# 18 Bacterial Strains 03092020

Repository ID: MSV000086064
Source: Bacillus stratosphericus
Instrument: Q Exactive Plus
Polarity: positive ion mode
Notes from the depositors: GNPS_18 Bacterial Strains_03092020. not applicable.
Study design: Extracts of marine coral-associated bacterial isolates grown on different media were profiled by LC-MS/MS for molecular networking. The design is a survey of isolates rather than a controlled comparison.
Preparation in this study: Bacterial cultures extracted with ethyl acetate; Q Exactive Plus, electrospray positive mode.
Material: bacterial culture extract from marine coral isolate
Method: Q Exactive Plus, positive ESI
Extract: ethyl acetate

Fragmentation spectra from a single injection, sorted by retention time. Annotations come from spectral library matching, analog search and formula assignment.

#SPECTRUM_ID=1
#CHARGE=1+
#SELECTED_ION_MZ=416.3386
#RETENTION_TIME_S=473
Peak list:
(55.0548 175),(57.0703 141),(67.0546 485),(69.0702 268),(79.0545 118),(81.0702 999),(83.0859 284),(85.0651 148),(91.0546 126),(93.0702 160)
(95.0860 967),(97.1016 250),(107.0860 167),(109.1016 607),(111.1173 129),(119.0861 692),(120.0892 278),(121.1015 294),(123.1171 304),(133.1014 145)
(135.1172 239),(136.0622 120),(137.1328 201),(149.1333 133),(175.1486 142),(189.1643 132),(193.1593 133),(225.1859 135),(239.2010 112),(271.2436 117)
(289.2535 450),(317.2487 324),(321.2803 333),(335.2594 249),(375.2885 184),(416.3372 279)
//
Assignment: Ion C23H46NO5+, likely [M+NH4]+ of C23H42O5; structure open. Estimated probability 0.80.
Annotated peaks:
- m/z 55.0548 C4H7+
- m/z 57.0703 C4H9+
- m/z 67.0546 C5H7+
- m/z 69.0702 C5H9+
- m/z 79.0545 C6H7+
- m/z 81.0702 C6H9+
- m/z 83.0859 C6H11+
- m/z 85.0651 C5H9O+
- m/z 91.0546 C7H7+
- m/z 93.0702 C7H9+
- m/z 95.0860 C7H11+
- m/z 97.1016 C7H13+
- m/z 107.0860 C8H11+
- m/z 109.1016 C8H13+
- m/z 111.1173 C8H15+
- m/z 119.0861 C9H11+
- m/z 121.1015 C9H13+
- m/z 123.1171 C9H15+
- m/z 133.1014 C10H13+
- m/z 135.1172 C10H15+
- m/z 137.1328 C10H17+
- m/z 149.1333 C11H17+
- m/z 175.1486 C13H19+
- m/z 189.1643 C14H21+
- m/z 193.1593 C13H21O+
- m/z 225.1859 C14H25O2+
- m/z 239.2010 C15H27O2+
- m/z 289.2535 C20H33O+
- m/z 317.2487 C21H33O2+
- m/z 321.2803 C21H37O2+
- m/z 335.2594 C21H35O3+
- m/z 416.3372 C23H46NO5+ precursor

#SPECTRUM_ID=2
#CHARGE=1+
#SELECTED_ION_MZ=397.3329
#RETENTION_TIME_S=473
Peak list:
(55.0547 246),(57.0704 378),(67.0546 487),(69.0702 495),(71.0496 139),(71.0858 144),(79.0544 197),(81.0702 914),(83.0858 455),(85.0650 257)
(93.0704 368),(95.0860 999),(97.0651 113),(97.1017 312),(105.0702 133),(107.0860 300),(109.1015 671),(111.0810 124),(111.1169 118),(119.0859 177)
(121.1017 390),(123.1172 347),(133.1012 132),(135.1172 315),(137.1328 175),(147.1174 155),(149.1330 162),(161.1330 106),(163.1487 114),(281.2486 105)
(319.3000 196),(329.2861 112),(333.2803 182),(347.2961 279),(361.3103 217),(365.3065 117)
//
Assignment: Composition C24H45O4+; not identified further. Estimated probability 0.97.
Annotated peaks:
- m/z 55.0547 C4H7+
- m/z 57.0704 C4H9+
- m/z 67.0546 C5H7+
- m/z 69.0702 C5H9+
- m/z 71.0496 C4H7O+
- m/z 71.0858 C5H11+
- m/z 79.0544 C6H7+
- m/z 81.0702 C6H9+
- m/z 83.0858 C6H11+
- m/z 85.0650 C5H9O+
- m/z 93.0704 C7H9+
- m/z 95.0860 C7H11+
- m/z 97.0651 C6H9O+
- m/z 97.1017 C7H13+
- m/z 105.0702 C8H9+
- m/z 107.0860 C8H11+
- m/z 109.1015 C8H13+
- m/z 111.0810 C7H11O+
- m/z 111.1169 C8H15+
- m/z 119.0859 C9H11+
- m/z 121.1017 C9H13+
- m/z 123.1172 C9H15+
- m/z 133.1012 C10H13+
- m/z 135.1172 C10H15+
- m/z 137.1328 C10H17+
- m/z 147.1174 C11H15+
- m/z 149.1330 C11H17+
- m/z 161.1330 C12H17+
- m/z 163.1487 C12H19+
- m/z 281.2486 C18H33O2+
- m/z 319.3000 C22H39O+
- m/z 333.2803 C22H37O2+
- m/z 347.2961 C23H39O2+
- m/z 361.3103 C24H41O2+
- m/z 365.3065 C23H41O3+

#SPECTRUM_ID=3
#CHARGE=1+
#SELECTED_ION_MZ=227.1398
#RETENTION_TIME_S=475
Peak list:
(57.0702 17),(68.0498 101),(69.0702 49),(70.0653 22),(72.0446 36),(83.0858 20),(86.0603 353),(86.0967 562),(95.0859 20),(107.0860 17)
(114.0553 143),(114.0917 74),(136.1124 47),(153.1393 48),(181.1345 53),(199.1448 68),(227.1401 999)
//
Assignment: Level 3: C11H18N2O3 | [M+H]+ | cyclo(L-Leu-L-4-Hyp) or isomer | CC(C)CC1NC(=O)C2CC(O)CN2C1=O. Belongs to Organic acids and derivatives > Carboxylic acids and derivatives.
Annotated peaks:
- m/z 68.0498 C4H6N+
- m/z 86.0603 C4H8NO+
- m/z 86.0967 C5H12N+
- m/z 114.0553 C5H8NO2+
- m/z 114.0917 C6H12NO+
- m/z 136.1124 C9H14N+
- m/z 153.1393 C9H17N2+
- m/z 181.1345 C10H17N2O+
- m/z 199.1448 C10H19N2O2+
- m/z 227.1401 C11H19N2O3+ precursor

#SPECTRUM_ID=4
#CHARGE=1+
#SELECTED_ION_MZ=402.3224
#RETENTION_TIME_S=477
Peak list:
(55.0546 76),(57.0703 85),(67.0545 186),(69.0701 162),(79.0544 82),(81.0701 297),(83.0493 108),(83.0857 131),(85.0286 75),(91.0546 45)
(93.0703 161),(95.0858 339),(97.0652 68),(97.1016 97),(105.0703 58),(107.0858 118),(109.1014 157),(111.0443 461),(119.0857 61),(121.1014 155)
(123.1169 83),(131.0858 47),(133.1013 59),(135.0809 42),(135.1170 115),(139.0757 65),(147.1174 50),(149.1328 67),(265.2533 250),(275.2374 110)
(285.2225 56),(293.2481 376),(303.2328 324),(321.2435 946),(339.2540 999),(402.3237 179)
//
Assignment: Ion C22H44NO5+, likely [M+NH4]+ of C22H40O5; structure open. Estimated probability 0.97.
Annotated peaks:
- m/z 55.0546 C4H7+
- m/z 57.0703 C4H9+
- m/z 67.0545 C5H7+
- m/z 69.0701 C5H9+
- m/z 79.0544 C6H7+
- m/z 81.0701 C6H9+
- m/z 83.0493 C5H7O+
- m/z 83.0857 C6H11+
- m/z 85.0286 C4H5O2+
- m/z 91.0546 C7H7+
- m/z 93.0703 C7H9+
- m/z 95.0858 C7H11+
- m/z 97.0652 C6H9O+
- m/z 97.1016 C7H13+
- m/z 105.0703 C8H9+
- m/z 107.0858 C8H11+
- m/z 109.1014 C8H13+
- m/z 111.0443 C6H7O2+
- m/z 119.0857 C9H11+
- m/z 121.1014 C9H13+
- m/z 123.1169 C9H15+
- m/z 131.0858 C10H11+
- m/z 133.1013 C10H13+
- m/z 135.0809 C9H11O+
- m/z 135.1170 C10H15+
- m/z 139.0757 C8H11O2+
- m/z 147.1174 C11H15+
- m/z 149.1328 C11H17+
- m/z 265.2533 C18H33O+
- m/z 275.2374 C19H31O+
- m/z 285.2225 C20H29O+
- m/z 293.2481 C19H33O2+
- m/z 303.2328 C20H31O2+
- m/z 321.2435 C20H33O3+
- m/z 339.2540 C20H35O4+
- m/z 402.3237 C22H44NO5+ precursor

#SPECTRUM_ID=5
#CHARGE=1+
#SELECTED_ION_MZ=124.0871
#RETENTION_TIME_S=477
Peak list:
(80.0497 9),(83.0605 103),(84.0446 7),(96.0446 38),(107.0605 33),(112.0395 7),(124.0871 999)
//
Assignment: Composition C6H10N3+; not identified further. Class: Diazines. Estimated probability 1.00.
Annotated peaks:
- m/z 80.0497 C5H6N+
- m/z 83.0605 C4H7N2+
- m/z 107.0605 C6H7N2+
- m/z 124.0871 C6H10N3+ precursor

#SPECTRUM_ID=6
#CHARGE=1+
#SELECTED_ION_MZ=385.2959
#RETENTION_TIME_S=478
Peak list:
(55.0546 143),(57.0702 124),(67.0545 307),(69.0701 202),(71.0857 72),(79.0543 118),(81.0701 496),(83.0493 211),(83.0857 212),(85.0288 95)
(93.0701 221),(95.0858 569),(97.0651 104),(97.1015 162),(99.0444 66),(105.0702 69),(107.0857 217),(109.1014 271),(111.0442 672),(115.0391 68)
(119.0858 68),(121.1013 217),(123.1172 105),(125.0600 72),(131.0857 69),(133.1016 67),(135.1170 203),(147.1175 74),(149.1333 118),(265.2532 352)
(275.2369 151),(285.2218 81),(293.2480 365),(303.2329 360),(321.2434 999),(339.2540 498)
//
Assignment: Composition C22H41O5+; not identified further. Estimated probability 0.99.
Annotated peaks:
- m/z 55.0546 C4H7+
- m/z 57.0702 C4H9+
- m/z 67.0545 C5H7+
- m/z 69.0701 C5H9+
- m/z 71.0857 C5H11+
- m/z 79.0543 C6H7+
- m/z 81.0701 C6H9+
- m/z 83.0493 C5H7O+
- m/z 83.0857 C6H11+
- m/z 85.0288 C4H5O2+
- m/z 93.0701 C7H9+
- m/z 95.0858 C7H11+
- m/z 97.0651 C6H9O+
- m/z 97.1015 C7H13+
- m/z 99.0444 C5H7O2+
- m/z 105.0702 C8H9+
- m/z 107.0857 C8H11+
- m/z 109.1014 C8H13+
- m/z 111.0442 C6H7O2+
- m/z 115.0391 C5H7O3+
- m/z 119.0858 C9H11+
- m/z 121.1013 C9H13+
- m/z 123.1172 C9H15+
- m/z 125.0600 C7H9O2+
- m/z 131.0857 C10H11+
- m/z 133.1016 C10H13+
- m/z 135.1170 C10H15+
- m/z 147.1175 C11H15+
- m/z 149.1333 C11H17+
- m/z 265.2532 C18H33O+
- m/z 275.2369 C19H31O+
- m/z 285.2218 C20H29O+
- m/z 293.2480 C19H33O2+
- m/z 303.2329 C20H31O2+
- m/z 321.2434 C20H33O3+
- m/z 339.2540 C20H35O4+

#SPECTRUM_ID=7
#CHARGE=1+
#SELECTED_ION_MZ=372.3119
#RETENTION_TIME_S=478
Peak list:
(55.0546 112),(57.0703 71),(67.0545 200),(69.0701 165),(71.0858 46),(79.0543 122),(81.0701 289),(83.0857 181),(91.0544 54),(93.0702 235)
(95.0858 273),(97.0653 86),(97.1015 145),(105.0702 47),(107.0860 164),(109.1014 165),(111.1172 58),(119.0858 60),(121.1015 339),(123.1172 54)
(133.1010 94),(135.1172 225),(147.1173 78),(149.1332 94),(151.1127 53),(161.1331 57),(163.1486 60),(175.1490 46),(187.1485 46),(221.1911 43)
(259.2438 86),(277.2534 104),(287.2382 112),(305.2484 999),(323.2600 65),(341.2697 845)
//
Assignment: Ion C21H42NO4+, likely [M+NH4]+ of C21H38O4; structure open. Estimated probability 0.97.
Annotated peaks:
- m/z 55.0546 C4H7+
- m/z 57.0703 C4H9+
- m/z 67.0545 C5H7+
- m/z 69.0701 C5H9+
- m/z 71.0858 C5H11+
- m/z 79.0543 C6H7+
- m/z 81.0701 C6H9+
- m/z 83.0857 C6H11+
- m/z 91.0544 C7H7+
- m/z 93.0702 C7H9+
- m/z 95.0858 C7H11+
- m/z 97.0653 C6H9O+
- m/z 97.1015 C7H13+
- m/z 105.0702 C8H9+
- m/z 107.0860 C8H11+
- m/z 109.1014 C8H13+
- m/z 111.1172 C8H15+
- m/z 119.0858 C9H11+
- m/z 121.1015 C9H13+
- m/z 123.1172 C9H15+
- m/z 133.1010 C10H13+
- m/z 135.1172 C10H15+
- m/z 147.1173 C11H15+
- m/z 149.1332 C11H17+
- m/z 151.1127 C10H15O+
- m/z 161.1331 C12H17+
- m/z 163.1486 C12H19+
- m/z 175.1490 C13H19+
- m/z 187.1485 C14H19+
- m/z 277.2534 C19H33O+
- m/z 287.2382 C20H31O+
- m/z 305.2484 C20H33O2+
- m/z 341.2697 C20H37O4+

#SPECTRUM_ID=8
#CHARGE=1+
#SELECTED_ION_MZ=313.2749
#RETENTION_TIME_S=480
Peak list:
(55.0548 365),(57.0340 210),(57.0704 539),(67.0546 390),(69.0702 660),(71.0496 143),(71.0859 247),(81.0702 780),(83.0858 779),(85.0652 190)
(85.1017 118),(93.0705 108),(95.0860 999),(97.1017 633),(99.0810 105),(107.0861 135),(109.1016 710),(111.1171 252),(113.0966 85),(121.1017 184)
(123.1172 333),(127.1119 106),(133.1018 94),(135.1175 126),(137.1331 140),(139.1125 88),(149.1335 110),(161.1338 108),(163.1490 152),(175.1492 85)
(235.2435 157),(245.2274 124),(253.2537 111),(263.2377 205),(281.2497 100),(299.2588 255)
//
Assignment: Composition C19H37O3+; not identified further. Class: Fatty Acyls. Estimated probability 1.00.
Annotated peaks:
- m/z 55.0548 C4H7+
- m/z 57.0340 C3H5O+
- m/z 57.0704 C4H9+
- m/z 67.0546 C5H7+
- m/z 69.0702 C5H9+
- m/z 71.0496 C4H7O+
- m/z 71.0859 C5H11+
- m/z 81.0702 C6H9+
- m/z 83.0858 C6H11+
- m/z 85.0652 C5H9O+
- m/z 85.1017 C6H13+
- m/z 93.0705 C7H9+
- m/z 95.0860 C7H11+
- m/z 97.1017 C7H13+
- m/z 99.0810 C6H11O+
- m/z 107.0861 C8H11+
- m/z 109.1016 C8H13+
- m/z 111.1171 C8H15+
- m/z 113.0966 C7H13O+
- m/z 121.1017 C9H13+
- m/z 123.1172 C9H15+
- m/z 127.1119 C8H15O+
- m/z 133.1018 C10H13+
- m/z 135.1175 C10H15+
- m/z 137.1331 C10H17+
- m/z 139.1125 C9H15O+
- m/z 149.1335 C11H17+
- m/z 163.1490 C12H19+
- m/z 245.2274 C18H29+
- m/z 253.2537 C17H33O+
- m/z 263.2377 C18H31O+
- m/z 299.2588 C18H35O3+

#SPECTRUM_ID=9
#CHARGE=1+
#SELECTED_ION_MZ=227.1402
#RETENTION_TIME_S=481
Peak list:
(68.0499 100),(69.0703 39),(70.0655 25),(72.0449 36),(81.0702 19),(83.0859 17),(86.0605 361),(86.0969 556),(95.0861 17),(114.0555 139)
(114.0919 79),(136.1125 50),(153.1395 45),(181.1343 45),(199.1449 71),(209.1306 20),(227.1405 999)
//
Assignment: Tentative: cyclo(L-Leu-L-4-Hyp) (C11H18N2O3, [M+H]+), CC(C)CC1NC(=O)C2CC(O)CN2C1=O, or a close isomer. Compound class: Organic acids and derivatives / Carboxylic acids and derivatives.
Annotated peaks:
- m/z 68.0499 C4H6N+
- m/z 86.0605 C4H8NO+
- m/z 86.0969 C5H12N+
- m/z 114.0555 C5H8NO2+
- m/z 114.0919 C6H12NO+
- m/z 136.1125 C9H14N+
- m/z 153.1395 C9H17N2+
- m/z 181.1343 C10H17N2O+
- m/z 199.1449 C10H19N2O2+
- m/z 227.1405 C11H19N2O3+ precursor

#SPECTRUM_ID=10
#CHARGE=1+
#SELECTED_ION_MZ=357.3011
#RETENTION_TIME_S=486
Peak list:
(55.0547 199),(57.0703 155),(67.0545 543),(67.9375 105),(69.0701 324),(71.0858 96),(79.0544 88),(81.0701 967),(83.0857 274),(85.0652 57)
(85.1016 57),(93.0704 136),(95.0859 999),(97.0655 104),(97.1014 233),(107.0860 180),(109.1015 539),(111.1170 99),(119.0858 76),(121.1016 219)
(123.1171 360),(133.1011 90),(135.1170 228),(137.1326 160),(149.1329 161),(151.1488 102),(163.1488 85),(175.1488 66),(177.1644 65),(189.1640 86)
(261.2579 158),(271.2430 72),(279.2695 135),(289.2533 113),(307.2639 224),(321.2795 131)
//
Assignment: Ion C21H41O4+, likely [M+H]+ of C21H40O4; structure open. Estimated probability 0.94.
Annotated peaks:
- m/z 55.0547 C4H7+
- m/z 57.0703 C4H9+
- m/z 67.0545 C5H7+
- m/z 69.0701 C5H9+
- m/z 71.0858 C5H11+
- m/z 79.0544 C6H7+
- m/z 81.0701 C6H9+
- m/z 83.0857 C6H11+
- m/z 85.0652 C5H9O+
- m/z 85.1016 C6H13+
- m/z 93.0704 C7H9+
- m/z 95.0859 C7H11+
- m/z 97.0655 C6H9O+
- m/z 97.1014 C7H13+
- m/z 107.0860 C8H11+
- m/z 109.1015 C8H13+
- m/z 111.1170 C8H15+
- m/z 119.0858 C9H11+
- m/z 121.1016 C9H13+
- m/z 123.1171 C9H15+
- m/z 133.1011 C10H13+
- m/z 135.1170 C10H15+
- m/z 137.1326 C10H17+
- m/z 149.1329 C11H17+
- m/z 151.1488 C11H19+
- m/z 163.1488 C12H19+
- m/z 175.1488 C13H19+
- m/z 177.1644 C13H21+
- m/z 189.1640 C14H21+
- m/z 261.2579 C19H33+
- m/z 271.2430 C20H31+
- m/z 279.2695 C19H35O+
- m/z 289.2533 C20H33O+
- m/z 307.2639 C20H35O2+
- m/z 321.2795 C21H37O2+

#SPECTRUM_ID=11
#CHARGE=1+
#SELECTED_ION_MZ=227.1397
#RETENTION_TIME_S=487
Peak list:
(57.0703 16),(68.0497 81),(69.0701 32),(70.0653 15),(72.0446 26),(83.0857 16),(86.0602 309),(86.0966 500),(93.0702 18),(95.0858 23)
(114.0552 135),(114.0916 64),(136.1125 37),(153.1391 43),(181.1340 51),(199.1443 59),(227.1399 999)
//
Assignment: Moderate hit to cyclo(L-Leu-L-4-Hyp), CC(C)CC1NC(=O)C2CC(O)CN2C1=O; C11H18N2O3 as [M+H]+. The formula is firmer than the structure. Belongs to Carboxylic acids and derivatives.
Annotated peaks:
- m/z 68.0497 C4H6N+
- m/z 86.0602 C4H8NO+
- m/z 86.0966 C5H12N+
- m/z 114.0552 C5H8NO2+
- m/z 114.0916 C6H12NO+
- m/z 136.1125 C9H14N+
- m/z 153.1391 C9H17N2+
- m/z 181.1340 C10H17N2O+
- m/z 199.1443 C10H19N2O2+
- m/z 227.1399 C11H19N2O3+ precursor

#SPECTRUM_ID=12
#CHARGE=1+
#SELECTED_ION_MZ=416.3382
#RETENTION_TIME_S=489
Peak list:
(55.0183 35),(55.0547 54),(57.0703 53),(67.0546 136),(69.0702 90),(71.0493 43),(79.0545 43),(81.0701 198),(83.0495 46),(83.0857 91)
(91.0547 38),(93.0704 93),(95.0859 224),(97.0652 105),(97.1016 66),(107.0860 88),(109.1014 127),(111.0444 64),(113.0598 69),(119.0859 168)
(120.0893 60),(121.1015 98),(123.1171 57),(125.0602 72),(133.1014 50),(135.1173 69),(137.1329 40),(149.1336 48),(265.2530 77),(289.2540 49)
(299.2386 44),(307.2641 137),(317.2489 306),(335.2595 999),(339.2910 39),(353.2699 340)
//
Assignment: Ion C23H46NO5+, likely [M+NH4]+ of C23H42O5; structure open. Estimated probability 0.96.
Annotated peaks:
- m/z 55.0547 C4H7+
- m/z 57.0703 C4H9+
- m/z 67.0546 C5H7+
- m/z 69.0702 C5H9+
- m/z 71.0493 C4H7O+
- m/z 79.0545 C6H7+
- m/z 81.0701 C6H9+
- m/z 83.0495 C5H7O+
- m/z 83.0857 C6H11+
- m/z 93.0704 C7H9+
- m/z 95.0859 C7H11+
- m/z 97.0652 C6H9O+
- m/z 97.1016 C7H13+
- m/z 107.0860 C8H11+
- m/z 109.1014 C8H13+
- m/z 111.0444 C6H7O2+
- m/z 113.0598 C6H9O2+
- m/z 119.0859 C9H11+
- m/z 121.1015 C9H13+
- m/z 123.1171 C9H15+
- m/z 125.0602 C7H9O2+
- m/z 133.1014 C10H13+
- m/z 135.1173 C10H15+
- m/z 137.1329 C10H17+
- m/z 265.2530 C18H33O+
- m/z 307.2641 C20H35O2+
- m/z 317.2489 C21H33O2+
- m/z 335.2595 C21H35O3+
- m/z 353.2699 C21H37O4+

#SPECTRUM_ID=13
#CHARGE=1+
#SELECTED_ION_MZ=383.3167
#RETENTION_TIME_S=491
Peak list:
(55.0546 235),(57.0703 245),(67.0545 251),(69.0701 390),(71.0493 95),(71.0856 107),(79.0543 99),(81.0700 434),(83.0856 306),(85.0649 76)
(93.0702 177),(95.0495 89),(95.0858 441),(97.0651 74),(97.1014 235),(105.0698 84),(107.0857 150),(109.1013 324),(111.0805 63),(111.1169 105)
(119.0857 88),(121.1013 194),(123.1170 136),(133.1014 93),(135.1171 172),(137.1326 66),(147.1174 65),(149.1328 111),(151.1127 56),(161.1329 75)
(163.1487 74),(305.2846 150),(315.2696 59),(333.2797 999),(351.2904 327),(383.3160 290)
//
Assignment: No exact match. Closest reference: FA 18:1;O methyl ester ([M+H-H2O]+ 295.2632), shifted by +88.0524 (+C4H8O2). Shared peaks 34, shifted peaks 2. Ion formula C23H43O4+. The link is tentative.
Annotated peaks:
- m/z 55.0546 C4H7+
- m/z 57.0703 C4H9+
- m/z 67.0545 C5H7+
- m/z 69.0701 C5H9+
- m/z 71.0856 C5H11+
- m/z 79.0543 C6H7+
- m/z 81.0700 C6H9+
- m/z 83.0856 C6H11+
- m/z 93.0702 C7H9+
- m/z 95.0858 C7H11+
- m/z 97.0651 C6H9O+
- m/z 97.1014 C7H13+
- m/z 105.0698 C8H9+
- m/z 107.0857 C8H11+
- m/z 109.1013 C8H13+
- m/z 111.0805 C7H11O+
- m/z 111.1169 C8H15+
- m/z 119.0857 C9H11+
- m/z 121.1013 C9H13+
- m/z 123.1170 C9H15+
- m/z 133.1014 C10H13+
- m/z 135.1171 C10H15+
- m/z 137.1326 C10H17+
- m/z 147.1174 C11H15+
- m/z 149.1328 C11H17+
- m/z 151.1127 C10H15O+
- m/z 161.1329 C12H17+
- m/z 163.1487 C12H19+
- m/z 333.2797 C22H37O2+
- m/z 351.2904 C22H39O3+
- m/z 383.3160 C23H43O4+ precursor

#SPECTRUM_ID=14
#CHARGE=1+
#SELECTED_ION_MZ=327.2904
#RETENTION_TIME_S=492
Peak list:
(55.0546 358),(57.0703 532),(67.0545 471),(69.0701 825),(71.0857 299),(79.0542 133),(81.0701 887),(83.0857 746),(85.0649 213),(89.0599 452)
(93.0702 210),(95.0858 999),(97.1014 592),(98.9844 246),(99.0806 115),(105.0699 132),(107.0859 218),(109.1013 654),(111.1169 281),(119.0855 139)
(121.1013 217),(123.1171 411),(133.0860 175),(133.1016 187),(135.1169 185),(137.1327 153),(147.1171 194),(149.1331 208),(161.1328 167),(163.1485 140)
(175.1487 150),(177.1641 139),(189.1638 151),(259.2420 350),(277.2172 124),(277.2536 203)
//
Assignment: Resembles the [M+H-H2O]+ spectrum of MG 18:1 (m/z 339.2894); the precursor differs by -C. (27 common, 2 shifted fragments) Ion formula C20H39O3+. Treat the relationship as a lead only.
Annotated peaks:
- m/z 55.0546 C4H7+
- m/z 57.0703 C4H9+
- m/z 67.0545 C5H7+
- m/z 69.0701 C5H9+
- m/z 71.0857 C5H11+
- m/z 79.0542 C6H7+
- m/z 81.0701 C6H9+
- m/z 83.0857 C6H11+
- m/z 85.0649 C5H9O+
- m/z 93.0702 C7H9+
- m/z 95.0858 C7H11+
- m/z 97.1014 C7H13+
- m/z 99.0806 C6H11O+
- m/z 105.0699 C8H9+
- m/z 107.0859 C8H11+
- m/z 109.1013 C8H13+
- m/z 111.1169 C8H15+
- m/z 121.1013 C9H13+
- m/z 123.1171 C9H15+
- m/z 133.1016 C10H13+
- m/z 135.1169 C10H15+
- m/z 137.1327 C10H17+
- m/z 149.1331 C11H17+
- m/z 163.1485 C12H19+

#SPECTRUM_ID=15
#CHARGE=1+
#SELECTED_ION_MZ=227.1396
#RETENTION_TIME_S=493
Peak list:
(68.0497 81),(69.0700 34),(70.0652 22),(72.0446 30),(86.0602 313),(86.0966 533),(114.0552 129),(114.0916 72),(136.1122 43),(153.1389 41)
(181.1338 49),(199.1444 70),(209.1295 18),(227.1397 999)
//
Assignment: Neutral formula C11H18N2O3 ([M+H]+); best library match cyclo(L-Leu-L-4-Hyp), SMILES C1(CC(C)C)NC(=O)C2CC(O)CN2C1=O. Isomers are not excluded. (Carboxylic acids and derivatives).
Annotated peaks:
- m/z 68.0497 C4H6N+
- m/z 86.0602 C4H8NO+
- m/z 86.0966 C5H12N+
- m/z 114.0552 C5H8NO2+
- m/z 114.0916 C6H12NO+
- m/z 136.1122 C9H14N+
- m/z 153.1389 C9H17N2+
- m/z 181.1338 C10H17N2O+
- m/z 199.1444 C10H19N2O2+
- m/z 227.1397 C11H19N2O3+ precursor

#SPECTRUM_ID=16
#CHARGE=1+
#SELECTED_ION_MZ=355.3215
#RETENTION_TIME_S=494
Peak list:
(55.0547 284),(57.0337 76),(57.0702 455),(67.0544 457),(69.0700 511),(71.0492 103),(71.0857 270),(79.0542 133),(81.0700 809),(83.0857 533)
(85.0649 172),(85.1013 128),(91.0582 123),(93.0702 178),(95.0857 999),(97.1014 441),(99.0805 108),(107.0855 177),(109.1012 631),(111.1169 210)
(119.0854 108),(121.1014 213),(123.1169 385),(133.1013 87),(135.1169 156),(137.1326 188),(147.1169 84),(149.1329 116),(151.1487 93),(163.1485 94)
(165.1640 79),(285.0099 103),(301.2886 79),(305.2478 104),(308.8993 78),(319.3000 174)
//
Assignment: Composition C22H43O3+; not identified further. Estimated probability 1.00.
Annotated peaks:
- m/z 55.0547 C4H7+
- m/z 57.0337 C3H5O+
- m/z 57.0702 C4H9+
- m/z 67.0544 C5H7+
- m/z 69.0700 C5H9+
- m/z 71.0492 C4H7O+
- m/z 71.0857 C5H11+
- m/z 79.0542 C6H7+
- m/z 81.0700 C6H9+
- m/z 83.0857 C6H11+
- m/z 85.0649 C5H9O+
- m/z 85.1013 C6H13+
- m/z 93.0702 C7H9+
- m/z 95.0857 C7H11+
- m/z 97.1014 C7H13+
- m/z 99.0805 C6H11O+
- m/z 107.0855 C8H11+
- m/z 109.1012 C8H13+
- m/z 111.1169 C8H15+
- m/z 119.0854 C9H11+
- m/z 121.1014 C9H13+
- m/z 123.1169 C9H15+
- m/z 133.1013 C10H13+
- m/z 135.1169 C10H15+
- m/z 137.1326 C10H17+
- m/z 147.1169 C11H15+
- m/z 149.1329 C11H17+
- m/z 151.1487 C11H19+
- m/z 163.1485 C12H19+
- m/z 165.1640 C12H21+
- m/z 301.2886 C22H37+
- m/z 319.3000 C22H39O+

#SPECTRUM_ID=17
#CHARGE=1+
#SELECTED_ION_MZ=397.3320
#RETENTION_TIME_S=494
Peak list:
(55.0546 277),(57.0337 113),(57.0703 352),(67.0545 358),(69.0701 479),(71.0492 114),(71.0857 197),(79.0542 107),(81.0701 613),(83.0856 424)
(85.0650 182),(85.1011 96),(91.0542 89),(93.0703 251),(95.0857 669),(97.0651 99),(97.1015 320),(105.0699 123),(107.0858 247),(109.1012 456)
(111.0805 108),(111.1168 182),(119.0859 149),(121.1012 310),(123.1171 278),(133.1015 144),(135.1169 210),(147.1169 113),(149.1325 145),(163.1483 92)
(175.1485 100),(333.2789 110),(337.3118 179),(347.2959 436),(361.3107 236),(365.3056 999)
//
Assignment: Ion C24H45O4+, likely [M+H]+ of C24H44O4; structure open. Class: Fatty Acyls. Estimated probability 0.87.
Annotated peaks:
- m/z 55.0546 C4H7+
- m/z 57.0337 C3H5O+
- m/z 57.0703 C4H9+
- m/z 67.0545 C5H7+
- m/z 69.0701 C5H9+
- m/z 71.0492 C4H7O+
- m/z 71.0857 C5H11+
- m/z 79.0542 C6H7+
- m/z 81.0701 C6H9+
- m/z 83.0856 C6H11+
- m/z 85.0650 C5H9O+
- m/z 85.1011 C6H13+
- m/z 91.0542 C7H7+
- m/z 93.0703 C7H9+
- m/z 95.0857 C7H11+
- m/z 97.0651 C6H9O+
- m/z 97.1015 C7H13+
- m/z 105.0699 C8H9+
- m/z 107.0858 C8H11+
- m/z 109.1012 C8H13+
- m/z 111.0805 C7H11O+
- m/z 111.1168 C8H15+
- m/z 119.0859 C9H11+
- m/z 121.1012 C9H13+
- m/z 123.1171 C9H15+
- m/z 133.1015 C10H13+
- m/z 135.1169 C10H15+
- m/z 147.1169 C11H15+
- m/z 149.1325 C11H17+
- m/z 163.1483 C12H19+
- m/z 175.1485 C13H19+
- m/z 333.2789 C22H37O2+
- m/z 347.2959 C23H39O2+
- m/z 361.3107 C24H41O2+
- m/z 365.3056 C23H41O3+
Candidates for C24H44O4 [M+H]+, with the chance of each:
- dimethyl (E)-docos-11-enedioate, COC(=O)CCCCCCCCCC=CCCCCCCCCCC(=O)OC (0.44)
- something else (0.56)

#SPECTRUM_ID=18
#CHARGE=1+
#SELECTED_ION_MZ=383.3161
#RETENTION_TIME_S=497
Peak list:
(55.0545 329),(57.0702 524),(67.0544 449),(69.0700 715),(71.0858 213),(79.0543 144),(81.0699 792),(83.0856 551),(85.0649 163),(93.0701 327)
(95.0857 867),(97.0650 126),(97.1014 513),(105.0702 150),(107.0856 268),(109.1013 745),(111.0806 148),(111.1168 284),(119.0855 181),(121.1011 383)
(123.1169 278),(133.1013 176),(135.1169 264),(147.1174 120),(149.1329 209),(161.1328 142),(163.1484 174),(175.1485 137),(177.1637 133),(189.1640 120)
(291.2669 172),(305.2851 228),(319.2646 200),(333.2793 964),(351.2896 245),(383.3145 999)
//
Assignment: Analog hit: FA 18:1;O methyl ester | [M+H-H2O]+ | delta +88.0524 | +C4H8O2. 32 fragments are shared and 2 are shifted. Ion formula C23H43O4+. Treat the relationship as a lead only.
Annotated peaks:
- m/z 55.0545 C4H7+
- m/z 57.0702 C4H9+
- m/z 67.0544 C5H7+
- m/z 69.0700 C5H9+
- m/z 71.0858 C5H11+
- m/z 79.0543 C6H7+
- m/z 81.0699 C6H9+
- m/z 83.0856 C6H11+
- m/z 93.0701 C7H9+
- m/z 95.0857 C7H11+
- m/z 97.0650 C6H9O+
- m/z 97.1014 C7H13+
- m/z 105.0702 C8H9+
- m/z 107.0856 C8H11+
- m/z 109.1013 C8H13+
- m/z 111.0806 C7H11O+
- m/z 111.1168 C8H15+
- m/z 119.0855 C9H11+
- m/z 121.1011 C9H13+
- m/z 123.1169 C9H15+
- m/z 133.1013 C10H13+
- m/z 135.1169 C10H15+
- m/z 147.1174 C11H15+
- m/z 149.1329 C11H17+
- m/z 161.1328 C12H17+
- m/z 163.1484 C12H19+
- m/z 175.1485 C13H19+
- m/z 189.1640 C14H21+
- m/z 333.2793 C22H37O2+
- m/z 351.2896 C22H39O3+
- m/z 383.3145 C23H43O4+ precursor
